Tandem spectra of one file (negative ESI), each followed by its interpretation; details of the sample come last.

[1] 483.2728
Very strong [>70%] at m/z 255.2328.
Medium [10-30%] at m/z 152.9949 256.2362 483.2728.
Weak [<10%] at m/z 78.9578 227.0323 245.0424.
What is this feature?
LPG 16:0, C22H45O9P, [M-H]-; lysophosphatidylglycerol by its class-specific fragments. Energy setting: 27.5.

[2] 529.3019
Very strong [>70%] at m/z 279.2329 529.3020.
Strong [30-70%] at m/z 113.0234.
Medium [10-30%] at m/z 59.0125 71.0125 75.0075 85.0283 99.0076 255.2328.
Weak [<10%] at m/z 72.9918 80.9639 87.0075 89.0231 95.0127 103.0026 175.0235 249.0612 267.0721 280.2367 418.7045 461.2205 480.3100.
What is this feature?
Not annotated. Energy setting: 27.5.

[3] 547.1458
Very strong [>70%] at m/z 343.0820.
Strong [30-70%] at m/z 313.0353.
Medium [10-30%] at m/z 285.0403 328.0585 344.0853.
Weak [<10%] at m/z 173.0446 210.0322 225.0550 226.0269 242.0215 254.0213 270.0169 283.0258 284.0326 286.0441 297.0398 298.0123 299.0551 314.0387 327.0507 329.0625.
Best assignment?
Main product ions: 343.0820 C18H15O7-, 313.0353 C16H9O7-. C26H27O13-; most likely C26H28O13 as [M-H]-. No structure assigned. (p = 0.98). Energy setting: 27.5.

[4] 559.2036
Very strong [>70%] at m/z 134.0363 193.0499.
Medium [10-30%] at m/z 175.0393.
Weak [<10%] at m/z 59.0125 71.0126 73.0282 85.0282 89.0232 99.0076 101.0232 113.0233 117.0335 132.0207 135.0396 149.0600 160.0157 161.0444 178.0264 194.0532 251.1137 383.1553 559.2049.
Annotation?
Main product ions: 193.0499 C10H9O4-, 175.0393 C10H7O3-, 149.0600 C9H9O2-. C25H35O14-; most likely C25H36O14 as [M-H]-. No structure assigned. Likely class: Cinnamic acids and derivatives. (p = 0.99). Energy setting: 27.5.
Candidates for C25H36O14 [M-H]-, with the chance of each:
  COc1cc(C=CC(=O)OCC2(O)COC(OCC3OC(OC(C)C(C)O)C(O)C(O)C3O)C2O)ccc1O (in silico), p=11%
  other, p=89%

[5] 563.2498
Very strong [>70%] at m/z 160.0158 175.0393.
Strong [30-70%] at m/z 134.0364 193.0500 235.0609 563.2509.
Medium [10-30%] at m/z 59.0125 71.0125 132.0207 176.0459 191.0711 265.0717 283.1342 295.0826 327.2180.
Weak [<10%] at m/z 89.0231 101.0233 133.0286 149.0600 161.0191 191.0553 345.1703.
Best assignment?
Main product ions: 295.0826 C14H15O7-, 265.0717 C13H13O6-, 235.0609 C12H11O5-, 193.0500 C10H9O4-, 191.0711 C11H11O3-, 175.0393 C10H7O3-. C29H39O11-; most likely C29H40O11 as [M-H]-. No structure assigned. (p = 0.95). Energy setting: 27.5.

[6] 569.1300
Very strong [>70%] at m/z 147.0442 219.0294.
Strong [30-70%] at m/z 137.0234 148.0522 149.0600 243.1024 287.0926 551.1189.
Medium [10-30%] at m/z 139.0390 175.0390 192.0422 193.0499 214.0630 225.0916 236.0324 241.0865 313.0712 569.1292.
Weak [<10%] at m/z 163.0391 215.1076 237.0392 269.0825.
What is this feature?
Fragment formulas: 287.0926 C16H15O5-, 243.1024 C15H15O3-, 219.0294 C11H7O5-, 149.0600 C9H9O2-, 147.0442 C9H7O2-, 137.0234 C7H5O3-. C28H25O13-; most likely C28H26O13 as [M-H]-. No structure assigned. (p = 0.99). Energy setting: 27.5.

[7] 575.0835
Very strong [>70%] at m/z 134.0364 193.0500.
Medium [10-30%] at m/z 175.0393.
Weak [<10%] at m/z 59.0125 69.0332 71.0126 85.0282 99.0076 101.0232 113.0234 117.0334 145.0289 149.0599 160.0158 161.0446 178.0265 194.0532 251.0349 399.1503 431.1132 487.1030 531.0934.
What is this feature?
No confident match or formula. Energy setting: 27.5.

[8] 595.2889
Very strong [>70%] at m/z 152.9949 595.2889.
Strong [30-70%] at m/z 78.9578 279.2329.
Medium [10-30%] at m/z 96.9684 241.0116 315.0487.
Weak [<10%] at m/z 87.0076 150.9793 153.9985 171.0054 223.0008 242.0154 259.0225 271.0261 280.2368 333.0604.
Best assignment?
Peaks explained: 315.0487 C9H16O10P-, 279.2329 C18H31O2-, 241.0116 C6H10O8P-, 223.0008 C6H8O7P-, 152.9949 C3H6O5P-. lysophosphatidylinositol; LPI 18:2; C27H49O12P; [M-H]-. Energy setting: 27.5.

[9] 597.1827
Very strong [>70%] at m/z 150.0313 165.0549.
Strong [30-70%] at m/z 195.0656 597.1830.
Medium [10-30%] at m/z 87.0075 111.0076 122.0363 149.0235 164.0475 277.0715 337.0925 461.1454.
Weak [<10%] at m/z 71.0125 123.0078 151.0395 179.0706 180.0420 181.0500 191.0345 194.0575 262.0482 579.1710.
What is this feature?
Composition C27H33O15-; not identified further. (p = 0.95). Energy setting: 27.5.

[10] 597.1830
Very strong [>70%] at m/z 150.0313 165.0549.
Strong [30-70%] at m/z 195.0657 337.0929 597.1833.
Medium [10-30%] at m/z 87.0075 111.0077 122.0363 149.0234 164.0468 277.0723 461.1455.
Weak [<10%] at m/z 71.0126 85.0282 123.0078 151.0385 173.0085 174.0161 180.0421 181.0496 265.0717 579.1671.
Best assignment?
Fragment formulas: 461.1455 C23H25O10-, 337.0929 C16H17O8-, 195.0657 C10H11O4-, 165.0549 C9H9O3-. Composition C27H33O15-; not identified further. (p = 0.95). Energy setting: 27.5.

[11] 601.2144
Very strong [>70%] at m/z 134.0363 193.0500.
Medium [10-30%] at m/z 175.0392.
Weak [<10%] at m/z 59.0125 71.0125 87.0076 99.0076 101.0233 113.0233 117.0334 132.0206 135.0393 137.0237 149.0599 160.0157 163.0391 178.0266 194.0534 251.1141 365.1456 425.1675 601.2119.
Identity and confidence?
Assigned ions: 193.0500 C10H9O4-, 175.0392 C10H7O3-, 149.0599 C9H9O2-. C27H37O15-; most likely C27H38O15 as [M-H]-. No structure assigned. (p = 0.98). Energy setting: 27.5.

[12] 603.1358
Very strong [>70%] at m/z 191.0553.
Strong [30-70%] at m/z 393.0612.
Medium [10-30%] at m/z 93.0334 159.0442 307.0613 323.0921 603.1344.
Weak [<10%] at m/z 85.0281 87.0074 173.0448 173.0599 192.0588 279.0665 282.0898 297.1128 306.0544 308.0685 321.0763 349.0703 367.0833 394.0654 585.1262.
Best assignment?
Fragments: 393.0612 C21H13O8-, 323.0921 C19H15O5-, 307.0613 C18H11O5-, 297.1128 C18H17O4-, 191.0553 C7H11O6-, 159.0442 C10H7O2-. C28H27O15-; most likely C28H28O15 as [M-H]-. No structure assigned. (p = 0.91). Energy setting: 27.5.

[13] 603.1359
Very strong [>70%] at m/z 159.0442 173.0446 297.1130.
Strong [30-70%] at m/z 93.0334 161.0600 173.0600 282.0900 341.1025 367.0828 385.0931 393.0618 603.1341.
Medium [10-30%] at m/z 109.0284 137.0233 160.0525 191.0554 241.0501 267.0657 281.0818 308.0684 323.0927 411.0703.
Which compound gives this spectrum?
Main product ions: 367.0828 C20H15O7-, 341.1025 C19H17O6-, 297.1130 C18H17O4-, 173.0600 C11H9O2-, 173.0446 C7H9O5-, 159.0442 C10H7O2-. C28H27O15-; most likely C28H28O15 as [M-H]-. No structure assigned. (p = 0.94). Energy setting: 27.5.

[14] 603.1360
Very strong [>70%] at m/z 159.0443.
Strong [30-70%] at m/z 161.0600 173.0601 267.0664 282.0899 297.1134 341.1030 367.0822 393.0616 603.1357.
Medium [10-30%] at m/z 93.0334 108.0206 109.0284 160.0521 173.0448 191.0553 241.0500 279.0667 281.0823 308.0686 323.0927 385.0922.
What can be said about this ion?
Fragment formulas: 341.1030 C19H17O6-, 297.1134 C18H17O4-, 173.0601 C11H9O2-, 159.0443 C10H7O2-. C28H27O15-; most likely C28H28O15 as [M-H]-. No structure assigned. (p = 0.94). Energy setting: 27.5.

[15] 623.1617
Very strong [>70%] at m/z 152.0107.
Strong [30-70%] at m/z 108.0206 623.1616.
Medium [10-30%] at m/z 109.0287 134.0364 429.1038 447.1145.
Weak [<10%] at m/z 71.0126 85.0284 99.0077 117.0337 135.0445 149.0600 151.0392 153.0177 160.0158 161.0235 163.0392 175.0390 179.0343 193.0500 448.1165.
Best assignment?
Fragments: 447.1145 C18H23O13-, 429.1038 C18H21O12-, 109.0287 C6H5O2-. C28H31O16-; most likely C28H32O16 as [M-H]-. No structure assigned. (p = 0.99). Energy setting: 27.5.

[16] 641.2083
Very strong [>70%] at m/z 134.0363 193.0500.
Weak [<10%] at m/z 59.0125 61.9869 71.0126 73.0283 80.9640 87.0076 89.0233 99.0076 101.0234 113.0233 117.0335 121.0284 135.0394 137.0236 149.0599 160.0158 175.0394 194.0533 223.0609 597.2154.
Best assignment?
Composition C29H37O16-; not identified further. (p = 0.98). Energy setting: 27.5.

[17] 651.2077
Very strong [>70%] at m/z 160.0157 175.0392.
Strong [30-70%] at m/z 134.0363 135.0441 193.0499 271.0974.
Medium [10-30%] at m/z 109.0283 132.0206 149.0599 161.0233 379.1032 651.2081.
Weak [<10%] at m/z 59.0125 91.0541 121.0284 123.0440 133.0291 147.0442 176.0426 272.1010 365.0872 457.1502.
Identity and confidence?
Main product ions: 379.1032 C18H19O9-, 271.0974 C16H15O4-, 193.0499 C10H9O4-, 175.0392 C10H7O3-, 149.0599 C9H9O2-, 135.0441 C8H7O2-. Composition C34H35O13-; not identified further. (p = 1.00). Energy setting: 27.5.

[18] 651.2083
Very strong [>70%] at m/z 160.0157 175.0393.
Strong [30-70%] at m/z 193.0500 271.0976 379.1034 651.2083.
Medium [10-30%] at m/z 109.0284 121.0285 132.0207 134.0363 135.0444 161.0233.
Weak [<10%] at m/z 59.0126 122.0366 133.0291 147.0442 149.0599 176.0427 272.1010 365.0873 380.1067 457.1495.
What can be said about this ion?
Peaks explained: 271.0976 C16H15O4-, 175.0393 C10H7O3-. Composition C34H35O13-; not identified further. (p = 1.00). Energy setting: 27.5.

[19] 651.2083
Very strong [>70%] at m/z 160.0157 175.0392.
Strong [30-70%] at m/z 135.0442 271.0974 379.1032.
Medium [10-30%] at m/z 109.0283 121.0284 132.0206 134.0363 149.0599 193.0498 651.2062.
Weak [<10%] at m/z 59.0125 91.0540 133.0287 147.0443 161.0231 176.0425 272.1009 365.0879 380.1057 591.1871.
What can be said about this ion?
Main product ions: 379.1032 C18H19O9-, 271.0974 C16H15O4-, 175.0392 C10H7O3-, 135.0442 C8H7O2-. Composition C34H35O13-; not identified further. (p = 1.00). Energy setting: 27.5.

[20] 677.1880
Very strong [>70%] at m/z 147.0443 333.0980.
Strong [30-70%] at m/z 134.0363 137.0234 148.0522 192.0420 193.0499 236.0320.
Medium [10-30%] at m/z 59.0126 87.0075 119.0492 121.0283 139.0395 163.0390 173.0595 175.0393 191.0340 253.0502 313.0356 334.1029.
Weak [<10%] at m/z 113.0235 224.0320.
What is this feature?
Unassigned. Energy setting: 27.5.
